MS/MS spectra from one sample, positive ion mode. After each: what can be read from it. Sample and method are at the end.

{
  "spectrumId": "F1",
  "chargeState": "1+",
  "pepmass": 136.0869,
  "peaks": [[60.0398,35],[70.9420,67],[78.0100,45],[79.0543,58,"C6H7+ loss of CH3N3"],[80.8977,43],[91.0544,85],[93.0699,71],[95.0602,114,"C5H7N2+ loss of C2H3N"],[95.0851,68],[96.0550,42,"C4H6N3+ loss of C3H4"],[96.0682,97],[107.0853,62],[109.0759,509,"C6H9N2+ loss of HCN"],[136.0865,1000,"C7H10N3+ precursor"]]
}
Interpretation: The ion is C7H10N3+. Eluted at 500 s.

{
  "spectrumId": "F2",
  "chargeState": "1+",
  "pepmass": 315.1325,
  "peaks": [[59.8908,59],[103.9662,59],[227.1166,210],[240.0890,129,"C14H12N2O2+•"],[255.1127,1000,"C15H15N2O2+ loss of C2H4O2"],[297.1224,346,"C17H17N2O3+ loss of H2O"],[315.1314,102,"C17H19N2O4+ precursor"]]
}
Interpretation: C17H19N2O4+; most likely C17H18N2O4 as [M+H]+. No structure assigned. Eluted at 532 s.

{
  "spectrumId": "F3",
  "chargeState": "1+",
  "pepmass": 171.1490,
  "peaks": [[55.0547,63,"C4H7+"],[62.9202,26],[72.0446,711,"C3H6NO+ loss of C6H13N"],[72.9373,356],[83.0856,167,"C6H11+ loss of C3H8N2O"],[88.9320,50],[89.0709,867,"C3H9N2O+ loss of C6H10"],[90.9475,126],[92.0494,31],[99.9480,38],[106.9424,71],[116.9719,124],[117.9583,38],[124.9533,37],[129.9582,33],[130.9662,48],[147.9689,177],[148.9767,57],[153.1856,38],[171.1491,1000,"C9H19N2O+ precursor"]]
}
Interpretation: C9H19N2O+; most likely C9H18N2O as [M+H]+. No structure assigned. Eluted at 559 s.
Structure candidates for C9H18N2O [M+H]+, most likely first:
3-Cyclohexyl-1,1-dimethylurea, CN(C)C(=O)NC1CCCCC1: 42%
none of these: 58%

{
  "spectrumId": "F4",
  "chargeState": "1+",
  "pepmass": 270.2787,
  "peaks": [[57.0703,106,"C4H9+"],[71.0857,137,"C5H11+"],[76.0676,52],[80.9480,59],[95.0853,67,"C7H11+"],[158.1535,137,"C9H20NO+"],[228.2322,128,"C14H30NO+ loss of C3H6"],[270.2784,1000,"C17H36NO+ precursor"]]
}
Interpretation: C17H36NO+; most likely C17H35NO as [M+H]+. No structure assigned. Eluted at 470 s.
Structure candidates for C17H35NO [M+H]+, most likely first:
N,N-bis(2-ethylhexyl)formamide, CCCCC(CC)CN(C=O)CC(CC)CCCC: 28%
N,N-dioctylformamide, CCCCCCCCN(C=O)CCCCCCCC: 6%
N-octylnonanamide, CCCCCCCCNC(=O)CCCCCCCC: 4%
none of these: 62%

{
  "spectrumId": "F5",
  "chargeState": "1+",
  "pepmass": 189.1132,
  "peaks": [[78.8754,32],[107.0601,157,"C6H7N2+ loss of C4H6N2"],[148.0867,294,"C8H10N3+ loss of C2H3N"],[149.0238,258],[149.0821,46,"C7H9N4+ loss of C3H4"],[172.0869,159,"C10H10N3+ loss of NH3"],[189.1133,1000,"C10H13N4+ precursor"]]
}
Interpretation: The ion is C10H13N4+. Eluted at 534 s.

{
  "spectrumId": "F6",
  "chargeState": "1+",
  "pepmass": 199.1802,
  "peaks": [[64.9776,41],[67.9576,40],[74.0966,1000,"C4H12N+"],[80.9476,61],[82.9450,49],[83.0853,70,"C6H11+"],[90.9769,66],[91.0542,495,"C7H7+"],[92.0576,101],[100.0754,276,"C5H10NO+ loss of C6H13N"],[115.9641,87],[116.9620,85],[117.9595,685],[135.9698,250],[158.1540,215,"C9H20NO+ loss of C2H3N"],[158.9627,54],[199.1803,278,"C11H23N2O+ precursor"]]
}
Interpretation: C11H23N2O+; most likely C11H22N2O as [M+H]+. No structure assigned. Likely class: Organic carbonic acids and derivatives. Eluted at 517 s.
Structure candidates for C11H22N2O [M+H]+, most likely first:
3-cyclohexyl-1,1-diethylurea, CCN(CC)C(=O)NC1CCCCC1: 38%
none of these: 62%

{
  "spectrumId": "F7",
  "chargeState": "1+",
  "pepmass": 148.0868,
  "peaks": [[62.9249,14],[66.0340,30,"C4H4N+ loss of C4H6N2"],[91.0538,16,"C7H7+ loss of CH3N3"],[103.8801,17],[107.0601,98,"C6H7N2+ loss of C2H3N"],[108.0553,27,"C5H6N3+ loss of C3H4"],[121.0281,17],[121.0760,60,"C7H9N2+ loss of HCN"],[123.9642,69],[148.0865,1000,"C8H10N3+ precursor"]]
}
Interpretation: The ion is C8H10N3+. Eluted at 525 s.

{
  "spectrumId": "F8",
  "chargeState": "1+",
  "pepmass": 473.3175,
  "peaks": [[57.0704,87,"C4H9+"],[133.1082,14],[249.0670,303,"C13H14O3P+"],[250.0694,20],[274.0794,13],[305.1295,498,"C17H22O3P+"],[306.1331,53],[361.1925,1000,"C21H30O3P+"],[362.1967,61],[417.2545,276,"C25H38O3P+ loss of C4H8"],[418.2614,17],[473.3135,15,"C29H46O3P+ precursor"]]
}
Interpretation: C29H46O3P+; most likely C29H45O3P as [M+H]+. No structure assigned. Likely class: Benzene and substituted derivatives. Eluted at 545 s.
Structure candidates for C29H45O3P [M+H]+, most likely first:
CC(C)(C)c1ccc(OP(C)(=O)Oc2ccc(C(C)(C)C)cc2C(C)(C)C)c(C(C)(C)C)c1: 25%
bis(2,4-ditert-butylphenyl) methyl phosphite, COP(Oc1ccc(C(C)(C)C)cc1C(C)(C)C)Oc1ccc(C(C)(C)C)cc1C(C)(C)C: 14%
Cc1cc(C(C)(C)C)c(OP(O)Oc2ccc(C(C)(C)C)cc2C(C)(C)C)c(C(C)(C)C)c1: 11%
none of these: 50%

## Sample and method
Sample origin: Homo sapiens
Mass spectrometer: Q Exactive
Extract: methanol-water (4:1)
Sampling clock time: 8:05
Material: blood plasma
Time: Visit2
Clinical group: healthy baseline
Method: C18 positive mode Q Exactive
Study: ONR Primary - Human-Plasma
Keywords: GNPS, metabolomics, sleep, humans
